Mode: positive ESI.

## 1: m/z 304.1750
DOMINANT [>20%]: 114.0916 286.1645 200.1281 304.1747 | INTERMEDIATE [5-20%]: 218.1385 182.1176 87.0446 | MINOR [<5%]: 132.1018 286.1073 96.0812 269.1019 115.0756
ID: C14H26NO6+; most likely C14H25NO6 as [M+H]+. No structure assigned. Likely class: Fatty Acyls. Eluted at 4.0 min.
Peak assignments: 304.1747 C14H26NO6+ (precursor); 286.1645 C14H24NO5+ loss of H2O; 218.1385 C10H20NO4+ loss of C4H6O2; 200.1281 C10H18NO3+ loss of C4H8O3; 182.1176 C10H16NO2+ loss of C4H10O4; 132.1018 C6H14NO2+ loss of C8H12O4; 114.0916 C6H12NO+ loss of C8H14O5; 96.0812 C6H10N+; 87.0446 C4H7O2+

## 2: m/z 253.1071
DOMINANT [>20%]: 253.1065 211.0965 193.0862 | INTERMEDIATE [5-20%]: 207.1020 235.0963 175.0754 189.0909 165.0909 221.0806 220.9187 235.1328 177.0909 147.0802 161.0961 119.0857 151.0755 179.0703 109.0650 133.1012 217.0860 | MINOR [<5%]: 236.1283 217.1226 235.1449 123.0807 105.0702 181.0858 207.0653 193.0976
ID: The ion is C13H17O5+. Eluted at 4.0 min.
Peak assignments: 253.1065 C13H17O5+ (precursor); 235.0963 C13H15O4+ loss of H2O; 221.0806 C12H13O4+ loss of CH4O; 217.0860 C13H13O3+ loss of 2 H2O; 211.0965 C11H15O4+ loss of C2H2O; 207.1020 C12H15O3+ loss of CH2O2; 207.0653 C11H11O4+ loss of C2H6O; 193.0862 C11H13O3+ loss of C2H4O2; 189.0909 C12H13O2+ loss of CH2O2 + H2O; 181.0858 C10H13O3+ loss of C3H4O2; 179.0703 C10H11O3+ loss of C3H6O2; 177.0909 C11H13O2+ loss of C2H4O3; 175.0754 C11H11O2+ loss of C2H6O3; 165.0909 C10H13O2+ loss of C3H4O3; 161.0961 C11H13O+ loss of C2H4O4; 151.0755 C9H11O2+ loss of C4H6O3; 147.0802 C10H11O+ loss of C3H6O4; 133.1012 C10H13+ loss of C3H4O5; 123.0807 C8H11O+ loss of C5H6O4; 119.0857 C9H11+ loss of C4H6O5; 109.0650 C7H9O+ loss of C6H8O4; 105.0702 C8H9+ loss of C5H8O5

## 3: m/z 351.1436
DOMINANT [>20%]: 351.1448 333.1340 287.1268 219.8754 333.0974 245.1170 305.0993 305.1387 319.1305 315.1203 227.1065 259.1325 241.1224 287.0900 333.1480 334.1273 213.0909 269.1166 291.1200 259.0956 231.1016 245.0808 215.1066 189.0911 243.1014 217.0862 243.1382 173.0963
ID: The ion is C18H23O7+. Eluted at 4.1 min.
Peak assignments: 351.1448 C18H23O7+ (precursor); 333.1340 C18H21O6+ loss of H2O; 305.1387 C17H21O5+ loss of CH2O2; 259.1325 C16H19O3+ loss of C2H4O4; 245.1170 C15H17O3+ loss of C3H6O4; 245.0808 C14H13O4+ loss of C4H10O3; 243.1382 C16H19O2+ loss of C2H4O5; 243.1014 C15H15O3+ loss of C3H8O4; 241.1224 C16H17O2+ loss of C2H6O5; 231.1016 C14H15O3+ loss of C4H8O4; 227.1065 C15H15O2+ loss of C3H8O5; 217.0862 C13H13O3+ loss of C5H10O4; 215.1066 C14H15O2+ loss of C4H8O5; 213.0909 C14H13O2+ loss of C4H10O5; 189.0911 C12H13O2+ loss of C6H10O5; 173.0963 C12H13O+ loss of C6H10O6

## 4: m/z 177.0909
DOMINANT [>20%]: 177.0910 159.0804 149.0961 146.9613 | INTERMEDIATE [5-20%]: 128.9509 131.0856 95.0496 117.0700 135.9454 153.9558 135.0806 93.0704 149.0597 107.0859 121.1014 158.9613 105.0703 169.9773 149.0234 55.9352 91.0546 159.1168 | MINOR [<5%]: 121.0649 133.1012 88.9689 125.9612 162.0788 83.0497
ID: The ion is C11H13O2+. Eluted at 4.0 min.
Peak assignments: 177.0910 C11H13O2+ (precursor); 159.0804 C11H11O+ loss of H2O; 149.0961 C10H13O+ loss of CO; 149.0597 C9H9O2+ loss of C2H4; 135.0806 C9H11O+ loss of C2H2O; 133.1012 C10H13+ loss of CO2; 131.0856 C10H11+ loss of CH2O2; 121.1014 C9H13+ loss of C2O2; 121.0649 C8H9O+ loss of C3H4O; 117.0700 C9H9+ loss of C2H4O2; 107.0859 C8H11+ loss of C3H2O2; 105.0703 C8H9+ loss of C3H4O2; 95.0496 C6H7O+ loss of C5H6O; 93.0704 C7H9+ loss of C4H4O2; 91.0546 C7H7+ loss of C4H6O2; 83.0497 C5H7O+ loss of C6H6O

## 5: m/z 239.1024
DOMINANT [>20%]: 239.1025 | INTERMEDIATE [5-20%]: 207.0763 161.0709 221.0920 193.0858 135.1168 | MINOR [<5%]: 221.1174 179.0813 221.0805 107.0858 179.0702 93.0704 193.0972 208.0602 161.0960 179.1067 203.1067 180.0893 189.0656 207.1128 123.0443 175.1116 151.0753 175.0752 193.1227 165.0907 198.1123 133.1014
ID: C11H15N2O4+; most likely C11H14N2O4 as [M+H]+. No structure assigned. Eluted at 4.0 min.
Peak assignments: 239.1025 C11H15N2O4+ (precursor); 221.0920 C11H13N2O3+ loss of H2O; 208.0602 C10H10NO4+ loss of CH5N; 207.0763 C10H11N2O3+ loss of CH4O; 193.0972 C10H13N2O2+ loss of CH2O2; 189.0656 C10H9N2O2+ loss of CH6O2; 180.0893 C9H12N2O2+•; 179.0813 C9H11N2O2+ loss of C2H4O2; 179.0702 C10H11O3+ loss of CH4N2O; 165.0907 C10H13O2+ loss of CH2N2O2; 161.0709 C9H9N2O+ loss of C2H6O3; 151.0753 C9H11O2+ loss of C2H4N2O2; 135.1168 C10H15+ loss of CN2O4; 133.1014 C10H13+ loss of CH2N2O4; 123.0443 C7H7O2+ loss of C4H8N2O2; 107.0858 C8H11+ loss of C3H4N2O4; 93.0704 C7H9+ loss of C4H6N2O4

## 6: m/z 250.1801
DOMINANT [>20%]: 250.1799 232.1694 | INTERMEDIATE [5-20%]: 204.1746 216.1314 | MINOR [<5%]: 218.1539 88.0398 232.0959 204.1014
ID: C15H24NO2+; most likely C15H23NO2 as [M+H]+. No structure assigned. Eluted at 4.0 min.
Peak assignments: 250.1799 C15H24NO2+ (precursor); 232.1694 C15H22NO+ loss of H2O; 218.1539 C14H20NO+ loss of CH4O; 204.1746 C14H22N+ loss of CH2O2; 88.0398 C3H6NO2+ loss of C12H18
Possible structures for C15H23NO2 [M+H]+ (probability): 10-pyridin-3-yldecanoic acid, O=C(O)CCCCCCCCCc1cccnc1, p=7%; 10-pyridin-2-yldecanoic acid, O=C(O)CCCCCCCCCc1ccccn1, p=4%; something else, p=89%

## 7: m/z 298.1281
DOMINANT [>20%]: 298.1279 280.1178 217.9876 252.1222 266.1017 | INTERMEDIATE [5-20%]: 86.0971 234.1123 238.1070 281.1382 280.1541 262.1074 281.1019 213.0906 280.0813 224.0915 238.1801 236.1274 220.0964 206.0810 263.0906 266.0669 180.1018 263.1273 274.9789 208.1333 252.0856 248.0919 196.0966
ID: The ion is C14H20NO6+. Eluted at 4.0 min.
Peak assignments: 298.1279 C14H20NO6+ (precursor); 281.1019 C14H17O6+ loss of NH3; 280.1178 C14H18NO5+ loss of H2O; 262.1074 C14H16NO4+ loss of 2 H2O; 248.0919 C13H14NO4+ loss of CH6O2; 238.1070 C12H16NO4+ loss of C2H4O2; 234.1123 C13H16NO3+ loss of CH2O2 + H2O; 224.0915 C11H14NO4+ loss of C3H6O2; 220.0964 C12H14NO3+ loss of C2H6O3; 208.1333 C12H18NO2+ loss of C2H2O4; 206.0810 C11H12NO3+ loss of C3H8O3; 196.0966 C10H14NO3+ loss of C4H6O3; 180.1018 C10H14NO2+ loss of C4H6O4; 86.0971 C5H12N+

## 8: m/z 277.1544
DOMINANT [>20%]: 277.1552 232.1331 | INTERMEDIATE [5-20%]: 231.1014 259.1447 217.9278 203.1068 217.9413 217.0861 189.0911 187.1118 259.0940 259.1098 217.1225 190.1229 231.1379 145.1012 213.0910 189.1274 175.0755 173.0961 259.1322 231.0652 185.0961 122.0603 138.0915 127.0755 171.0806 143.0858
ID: The ion is C15H21N2O3+. Eluted at 4.1 min.
Peak assignments: 277.1552 C15H21N2O3+ (precursor); 259.1447 C15H19N2O2+ loss of H2O; 232.1331 C14H18NO2+ loss of CH3NO; 231.1014 C14H15O3+ loss of CH6N2; 217.1225 C14H17O2+ loss of CH4N2O; 217.0861 C13H13O3+ loss of C2H8N2; 213.0910 C14H13O2+ loss of CH8N2O; 203.1068 C13H15O2+ loss of C2H6N2O; 190.1229 C12H16NO+ loss of C3H5NO2; 189.1274 C13H17O+ loss of C2H4N2O2; 189.0911 C12H13O2+ loss of C3H8N2O; 187.1118 C13H15O+ loss of C2H6N2O2; 185.0961 C13H13O+ loss of C2H8N2O2; 175.0755 C11H11O2+ loss of C4H10N2O; 173.0961 C12H13O+ loss of C3H8N2O2; 171.0806 C12H11O+ loss of C3H10N2O2; 145.1012 C11H13+ loss of C4H8N2O3; 143.0858 C11H11+ loss of C4H10N2O3; 138.0915 C8H12NO+ loss of C7H9NO2; 127.0755 C7H11O2+ loss of C8H10N2O; 122.0603 C7H8NO+ loss of C8H13NO2

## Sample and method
Organism listed for the study: Synechococcus and Environmental
Mass spectrometer: Q-Exactive HF
Preparation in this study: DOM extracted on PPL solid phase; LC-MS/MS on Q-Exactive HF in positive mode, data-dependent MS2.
Method: Q-Exactive HF, positive mode, MS2
Project: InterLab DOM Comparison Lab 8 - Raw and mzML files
Tags: InterLab DOM Samples
